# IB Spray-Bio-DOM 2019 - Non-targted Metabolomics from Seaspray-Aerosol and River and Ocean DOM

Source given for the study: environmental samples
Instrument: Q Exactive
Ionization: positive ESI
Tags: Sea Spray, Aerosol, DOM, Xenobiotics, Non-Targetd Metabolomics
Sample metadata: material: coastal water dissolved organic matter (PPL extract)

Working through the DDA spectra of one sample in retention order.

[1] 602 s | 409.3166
> 25 %	89.0599 [C4H9O2+] 133.0861
≤ 25 %	81.0702 [C6H9+] 83.0858 [C6H11+] 85.1014 [C6H13+] 91.0543 [C7H7+] 93.0701 [C7H9+] 95.0857 [C7H11+] 97.1013 [C7H13+] 98.9842 105.0700 [C8H9+] 107.0857 [C8H11+] 109.1013 [C8H13+] 119.0857 [C9H11+] 121.1014 [C9H13+] 123.1169 [C9H15+] 133.1010 135.1170 [C10H15+] 145.1014 [C11H13+] 147.1168 [C11H15+] 149.0963 [C10H13O+] 149.1326 [C11H17+] 155.0106 159.1171 [C12H15+] 173.1328 [C13H17+] 177.1125 [C8H17O4+] 283.1756 [C12H27O7+] 311.2587 [C19H35O3+]
-> C21H45O7+; most likely C21H44O7 as [M+H]+. No structure assigned. Class: Organooxygen compounds.
Structure candidates for C21H44O7 [M+H]+, most likely first: CCCCCCCCCOCCOCCOCCOCCOCCOCCO 0.37; something else 0.63

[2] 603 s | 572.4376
> 25 %	85.1014 [C6H13+] 89.0599 [C4H9O2+] 133.0861 178.0865 [C10H12NO2+]
≤ 25 %	83.0858 [C6H11+] 87.0443 [C4H7O2+] 97.1014 99.1170 107.0492 [C7H7O+] 107.0705 117.0549 117.0912 [C6H13O2+] 131.0702 141.1638 157.1589 161.1178 177.1124 [C8H17O4+] 201.1850 221.1382 245.2107 273.2426 283.1758 415.2539 555.4111 [C28H59O10+]
-> The ion is C28H62NO10+. Class: Organooxygen compounds.

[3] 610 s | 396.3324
> 25 %	85.1014 [C6H13+] 89.0599 [C4H9O2+] 133.0861 239.1494 [C10H23O6+] 379.3061 [C20H43O6+]
≤ 25 %	81.0701 83.0857 [C6H11+] 87.0442 95.0857 97.1015 99.1169 [C7H15+] 107.0705 109.1013 113.1326 117.0548 [C5H9O3+] 117.0912 [C6H13O2+] 119.0858 121.1015 141.1276 141.1639 151.0968 [C6H15O4+] 157.1590 177.1125 [C8H17O4+] 195.1229 [C8H19O5+] 201.1847 229.2166 245.2115 273.2430
-> C20H46NO6+; most likely C20H42O6 as [M+NH4]+. No structure assigned. Class: Organooxygen compounds.
Structure candidates for C20H42O6 [M+NH4]+, most likely first: 2-[2-[2-[2-(2-decoxyethoxy)ethoxy]ethoxy]ethoxy]ethanol, CCCCCCCCCCOCCOCCOCCOCCOCCO 0.52; CCCCC(C)CCCCOCCOCCOCCOCCOCCO 0.06; CCCCCCC(C)CCOCCOCCOCCOCCOCCO 0.05; CC(C)CCCCCCCOCCOCCOCCOCCOCCO 0.04; CCCCCC(C)CCCOCCOCCOCCOCCOCCO 0.04; something else 0.29

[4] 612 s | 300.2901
> 25 %	282.2794 [C18H36NO+] 300.2904 [precursor]
≤ 25 %	79.0533 81.0688 83.0845 85.1001 89.0585 93.0687 95.0843 97.1001 104.0693 107.0843 109.0999 121.1013 [C9H13+] 123.1166 134.0715 135.1172 149.1328 226.2168 [C14H28NO+] 233.1538 250.1887 252.2689 [C17H34N+] 259.1345 259.1693 264.2689 [C18H34N+] 265.2160 282.1550 282.1884
-> The ion is C18H38NO2+.

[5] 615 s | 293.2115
> 25 %	81.0702 [C6H9+] 95.0857 [C7H11+] 107.0857 [C8H11+] 109.1013 [C8H13+] 121.1014 [C9H13+] 147.1171 [C11H15+] 149.0235 275.2011 [C18H27O2+]
≤ 25 %	79.0545 [C6H7+] 91.0544 [C7H7+] 93.0701 [C7H9+] 105.0701 [C8H9+] 119.0857 [C9H11+] 123.1169 [C9H15+] 131.0857 [C10H11+] 133.1013 135.1170 [C10H15+] 145.1013 [C11H13+] 149.0963 [C10H13O+] 149.1327 [C11H17+] 151.1119 [C10H15O+] 159.1171 [C12H15+] 163.1120 [C11H15O+] 173.1327 [C13H17+] 177.1278 [C12H17O+] 257.1906 [C18H25O+] 261.1856 [C17H25O2+] 293.2142 [precursor]
-> The ion is C18H29O3+.

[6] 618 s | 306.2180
> 25 %	134.0714 [C7H8N3+]
≤ 25 %	75.0444 [C3H7O2+] 81.0701 83.0858 [C6H11+] 109.1014 [C8H13+] 115.1119 [C7H15O+] 141.1275 [C9H17O+] 148.0871 306.2181 [precursor]
-> C17H28N3O2+; most likely C17H27N3O2 as [M+H]+. No structure assigned.

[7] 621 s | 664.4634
> 25 %	89.0599 [C4H9O2+] 133.0861 233.1904 277.2166 [C18H29O2+]
≤ 25 %	87.0442 [C4H7O2+] 93.0700 [C7H9+] 119.0492 [C8H7O+] 121.0649 [C8H9O+] 131.0704 [C6H11O3+] 135.0806 [C9H11O+] 147.0806 [C10H11O+] 149.0964 [C10H13O+] 163.1117 [C11H15O+] 165.0912 [C10H13O2+] 167.1067 175.0967 [C8H15O4+] 177.1126 [C8H17O4+] 191.1066 [C12H15O2+] 193.1224 [C12H17O2+] 209.1176 [C12H17O3+] 211.1327 [C12H19O3+] 221.1387 [C10H21O5+] 235.1337 259.2061 321.2429 [C20H33O3+] 535.3120 647.4372 [C34H63O11+] 664.4650 [precursor]
-> Level 3: related to the [M+NH4]+ ion of Nonoxynol-9, CCCCCCCCCc1ccc(OCCOCCOCCOCCOCCOCCOCCOCCOCCO)cc1, with +CH2O (+30.0106 Da). That gives C34H62O11 ([M+NH4]+). The formula is firmer than the structure.

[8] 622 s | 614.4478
> 25 %	117.0912 [C6H13O2+] 173.1176 [C9H17O3+]
≤ 25 %	81.0702 87.0443 [C4H7O2+] 87.0807 [C5H11O+] 89.0600 [C4H9O2+] 95.0856 97.0650 [C6H9O+] 99.0806 [C6H11O+] 101.0599 [C5H9O2+] 101.0962 [C6H13O+] 115.0756 [C6H11O2+] 117.0548 [C5H9O3+] 133.0862 145.0861 157.1226 [C9H17O2+] 175.1332 [C9H19O3+] 233.1749 [C12H25O4+] 242.2847 [C16H36N+]
-> C30H64NO11+; most likely C30H60O11 as [M+NH4]+. No structure assigned.

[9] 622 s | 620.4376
> 25 %	89.0599 [C4H9O2+] 121.0650 [C8H9O+] 133.0861 233.1904 [C16H25O+] 277.2167 [C18H29O2+]
≤ 25 %	87.0443 [C4H7O2+] 93.0700 [C7H9+] 131.0704 [C6H11O3+] 135.0808 [C9H11O+] 147.0806 [C10H11O+] 149.0964 [C10H13O+] 163.1120 [C11H15O+] 165.0913 [C10H13O2+] 167.1066 175.0968 [C8H15O4+] 177.1126 [C8H17O4+] 191.1067 [C12H15O2+] 209.1174 [C12H17O3+] 211.1331 [C12H19O3+] 221.1386 [C10H21O5+] 235.1334 259.2058 [C18H27O+] 303.2317 321.2430 [C20H33O3+] 491.2858 [C24H43O10+] 603.4112 [C32H59O10+] 620.4305 [precursor]
-> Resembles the [M+NH4]+ spectrum of Nonoxynol-9 (CCCCCCCCCc1ccc(OCCOCCOCCOCCOCCOCCOCCOCCOCCO)cc1, m/z 634.4525); the precursor differs by -CH2. Likely C32H58O10, observed as [M+NH4]+. Likely change: one CH2 fewer (demethylated form or lower homolog). The scaffold is a hypothesis.

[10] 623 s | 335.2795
> 25 %	85.1014 [C6H13+] 89.0599 133.0861 195.1230 [C8H19O5+]
≤ 25 %	81.0701 [C6H9+] 83.0858 [C6H11+] 93.0701 [C7H9+] 95.0857 [C7H11+] 105.0700 [C8H9+] 107.0705 [C4H11O3+] 107.0857 [C8H11+] 109.1014 [C8H13+] 119.0857 [C9H11+] 121.1014 [C9H13+] 123.1169 [C9H15+] 133.1011 135.1170 [C10H15+] 145.1015 [C11H13+] 147.0807 147.1170 [C11H15+] 149.1328 [C11H17+] 151.0969 [C6H15O4+] 161.1328 [C12H17+] 163.1119 [C11H15O+] 209.1174 233.1541 317.2116 317.2485
-> C18H39O5+; most likely C18H38O5 as [M+H]+. No structure assigned. Class: Organooxygen compounds.
Structure candidates for C18H38O5 [M+H]+, most likely first: 2-[2-[2-(2-decoxyethoxy)ethoxy]ethoxy]ethanol, CCCCCCCCCCOCCOCCOCCOCCO 0.18; something else 0.82

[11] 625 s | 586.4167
> 25 %	89.0599 [C4H9O2+] 117.0548 [C5H9O3+]
≤ 25 %	85.1014 [C6H13+] 87.0443 [C4H7O2+] 103.0755 117.0911 [C6H13O2+] 127.1482 133.0861 161.0811 [C7H13O4+] 177.1124 [C8H17O4+] 215.2011 586.4182 [precursor]
-> C28H60NO11+; most likely C28H56O11 as [M+NH4]+. No structure assigned. Class: Carboxylic acids and derivatives.
Structure candidates for C28H56O11 [M+NH4]+, most likely first: CCCCCCCCCOCCOCCOCCOCCOCCOCCOCCOCCOCC(=O)OC (in silico) 0.22; something else 0.78

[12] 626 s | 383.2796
> 25 %	89.0599 121.0650 [C8H9O+] 133.0861 165.0913 [C10H13O2+] 271.1544 [C14H23O5+]
≤ 25 %	81.0702 91.0543 93.0701 [C7H9+] 95.0492 [C6H7O+] 95.0857 [C7H11+] 107.0856 109.1015 119.0494 119.0858 121.1009 135.1169 139.0753 147.0807 [C10H11O+] 149.0961 177.1127 183.1020 [C10H15O3+] 209.1175 [C12H17O3+] 227.1276 233.1905 [C16H25O+] 277.2170 [C18H29O2+]
-> The ion is C22H39O5+. Class: Benzene and substituted derivatives.

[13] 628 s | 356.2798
> 25 %	89.0599 121.0650 [C8H9O+] 165.0913 [C10H13O2+] 227.1282 [C12H19O4+]
≤ 25 %	81.0702 [C6H9+] 91.0544 93.0701 [C7H9+] 95.0493 95.0857 [C7H11+] 107.0857 109.1014 [C8H13+] 117.0548 [C5H9O3+] 119.0857 121.1014 133.0862 135.1169 139.0755 [C8H11O2+] 147.0808 [C10H11O+] 149.1328 209.1173 289.2163 307.2271 315.1966 321.2427 324.2008 325.3301 338.2169 339.3446
-> C20H38NO4+; most likely C20H34O4 as [M+NH4]+. No structure assigned. Class: Benzene and substituted derivatives.
Structure candidates for C20H34O4 [M+NH4]+, most likely first: CC(C)(C)CC(C)(C)c1ccc(OCCOCCOCCO)cc1 0.49; something else 0.51

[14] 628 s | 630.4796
> 25 %	89.0599 [C4H9O2+] 117.0912 [C6H13O2+] 133.0861
≤ 25 %	83.0858 [C6H11+] 85.1014 [C6H13+] 87.0443 [C4H7O2+] 97.1014 [C7H13+] 99.0806 [C6H11O+] 101.0599 101.0963 [C6H13O+] 103.0756 [C5H11O2+] 111.1170 [C8H15+] 113.1326 [C8H17+] 115.0754 119.1068 131.0704 [C6H11O3+] 153.1641 171.1746 175.0970 [C8H15O4+] 177.1124 [C8H17O4+] 221.1387 [C10H21O5+] 229.2166 239.1496 [C10H23O6+] 283.1755 [C12H27O7+] 327.2020 [C14H31O8+] 385.2442 447.3463 630.4789 [precursor]
-> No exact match. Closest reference: Polidocanol, CCCCCCCCCCCCOCCOCCOCCOCCOCCOCCOCCOCCOCCO ([M+NH4]+ 600.4681), shifted by +30.0106 (+CH2O). Formula C31H64O11, [M+NH4]+. The formula is firmer than the structure.

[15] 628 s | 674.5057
> 25 %	87.0443 [C4H7O2+] 89.0599 [C4H9O2+] 117.0912 [C6H13O2+] 133.0862 145.0862 [C7H13O3+] 146.0895
≤ 25 %	83.0858 [C6H11+] 85.0651 [C5H9O+] 85.1015 [C6H13+] 95.0857 [C7H11+] 97.1015 [C7H13+] 99.0807 101.0963 [C6H13O+] 107.0856 [C8H11+] 111.1171 [C8H15+] 113.1327 [C8H17+] 115.0754 [C6H11O2+] 131.0702 [C6H11O3+] 147.0910 171.1748 [C11H23O+] 173.1180 [C9H17O3+] 175.0971 [C8H15O4+] 175.1335 177.1126 [C8H17O4+] 221.1384 [C10H21O5+] 229.2160 [C14H29O2+] 242.2843 [C16H36N+] 371.2286 [C16H35O9+]
-> C33H72NO12+; most likely C33H68O12 as [M+NH4]+. No structure assigned. Class: Organooxygen compounds.
Structure candidates for C33H68O12 [M+NH4]+, most likely first: CCCCCCCCOCC(C)OCC(C)OCC(C)OCCOCCOCCOCCOCCOCCOCCOCCO (in silico) 0.15; something else 0.85

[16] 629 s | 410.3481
> 25 %	89.0599 130.0865
≤ 25 %	81.0701 83.0858 84.0810 85.1014 [C6H13+] 87.0443 [C4H7O2+] 95.0856 107.0705 113.1326 117.0548 [C5H9O3+] 117.0912 129.0910 131.1068 [C7H15O2+] 133.0861 147.1017 201.1851 [C12H25O2+] 239.1493 [C10H23O6+] 259.2273 392.3168 393.3219 [C21H45O6+]
-> The ion is C21H48NO6+. Class: Organooxygen compounds.

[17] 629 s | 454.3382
> 25 %	89.0599 [C4H9O2+] 117.0548 [C5H9O3+]
≤ 25 %	85.1014 [C6H13+] 87.0443 103.0755 117.0911 133.0861 161.0811 [C7H13O4+] 171.1744 177.1124 [C8H17O4+] 215.2010 311.1706 [C13H27O8+] 454.3401 [precursor]
-> C22H48NO8+; most likely C22H44O8 as [M+NH4]+. No structure assigned. Class: Carboxylic acids and derivatives.
Structure candidates for C22H44O8 [M+NH4]+, most likely first: CCCCCCCCCOCCOCCOCCOCCOCCOCC(=O)OC (in silico) 0.22; something else 0.78

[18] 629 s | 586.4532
> 25 %	89.0599 [C4H9O2+] 117.0912 [C6H13O2+] 133.0861 177.1125 [C8H17O4+] 283.1756 [C12H27O7+]
≤ 25 %	83.0858 [C6H11+] 85.1014 [C6H13+] 87.0443 [C4H7O2+] 97.1014 [C7H13+] 101.0599 101.0963 [C6H13O+] 103.0755 111.1170 [C8H15+] 113.1326 [C8H17+] 119.1069 130.0865 131.0705 147.1019 153.1641 171.1746 [C11H23O+] 175.0969 221.1386 229.2167 [C14H29O2+] 239.1490 341.2178 [C15H33O8+] 399.2591 447.3483 586.4604
-> C29H64NO10+; most likely C29H60O10 as [M+NH4]+. No structure assigned. Class: Organooxygen compounds.
Structure candidates for C29H60O10 [M+NH4]+, most likely first: CCCCCCCCOCC(C)OCC(C)OCC(C)OCCOCCOCCOCCOCCOCCO (in silico) 0.21; something else 0.79

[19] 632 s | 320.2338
> 25 %	134.0714 [C7H8N3+]
≤ 25 %	75.0444 [C3H7O2+] 81.0702 [C6H9+] 97.1013 [C7H13+] 123.1170 [C9H15+] 129.1275 [C8H17O+] 148.0870 155.1432 [C10H19O+] 320.2337 [precursor]
-> C18H30N3O2+; most likely C18H29N3O2 as [M+H]+. No structure assigned.

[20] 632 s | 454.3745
> 25 %	89.0599 [C4H9O2+] 113.1326 [C8H17+] 117.0912 [C6H13O2+] 133.0861 151.0968 [C6H15O4+] 229.2167 [C14H29O2+]
≤ 25 %	83.0858 [C6H11+] 85.1014 [C6H13+] 87.0442 [C4H7O2+] 97.1014 [C7H13+] 99.0806 101.0963 [C6H13O+] 103.0755 [C5H11O2+] 111.1170 [C8H15+] 117.0547 [C5H9O3+] 119.1068 [C6H15O2+] 131.0705 153.1639 [C11H21+] 161.1175 171.1747 [C11H23O+] 175.1332 177.1127 [C8H17O4+] 191.1281 [C9H19O4+] 209.1388 [C9H21O5+] 249.1701 [C12H25O5+] 267.1810 [C12H27O6+] 283.1758 [C12H27O7+] 437.3476 [C23H49O7+]
-> C23H52NO7+; most likely C23H48O7 as [M+NH4]+. No structure assigned. Class: Organooxygen compounds.
Structure candidates for C23H48O7 [M+NH4]+, most likely first: CCCCCCCCOCC(C)OCC(C)OCC(C)OCCOCCOCCO (in silico) 0.19; something else 0.81

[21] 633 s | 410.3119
> 25 %	89.0599 [C4H9O2+] 97.1014 [C7H13+] 113.1326 [C8H17+] 117.0548 [C5H9O3+] 117.0912 [C6H13O2+] 171.1746 [C11H23O+] 229.2166 [C14H29O2+] 393.3222
≤ 25 %	83.0858 [C6H11+] 85.1014 [C6H13+] 87.0443 [C4H7O2+] 101.0599 [C5H9O2+] 101.0962 [C6H13O+] 103.0755 [C5H11O2+] 107.0705 [C4H11O3+] 111.1170 [C8H15+] 119.1068 [C6H15O2+] 130.0865 133.0861 147.1018 [C7H15O3+] 153.1640 [C11H21+] 161.0813 [C7H13O4+] 165.1124 [C7H17O4+] 205.1437 [C10H21O4+] 223.1544 [C10H23O5+] 239.1494 [C10H23O6+] 267.1443 [C11H23O7+] 281.1965 [C13H29O6+]
-> C20H44NO7+; most likely C20H40O7 as [M+NH4]+. No structure assigned.
Structure candidates for C20H40O7 [M+NH4]+, most likely first: CCCCCCCCCOCCOCCOCCOCCOCC(=O)OC (in silico) 0.21; something else 0.79

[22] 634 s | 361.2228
> 25 %	129.0184 [C5H5O4+] 185.0811 [C9H13O4+]
≤ 25 %	81.0701 [C6H9+] 83.0857 89.0599 93.0701 95.0857 [C7H11+] 97.1014 107.0857 109.1013 [C8H13+] 111.0076 111.1170 119.0857 [C9H11+] 121.1013 123.1170 139.0027 157.0134 [C6H5O5+] 259.1536
-> [M+H]+ of C18H32O7: Tributyl citrate, CCCCOC(=O)CC(O)(CC(=O)OCCCC)C(=O)OCCCC, or an isomer much like it. Class: Carboxylic acids and derivatives.
Structure candidates for C18H32O7 [M+H]+, most likely first: Tributyl citrate, CCCCOC(=O)CC(O)(CC(=O)OCCCC)C(=O)OCCCC 0.29; tris(2-methylpropyl) 2-hydroxypropane-1,2,3-tricarboxylate, CC(C)COC(=O)CC(O)(CC(=O)OCC(C)C)C(=O)OCC(C)C 0.04; something else 0.67
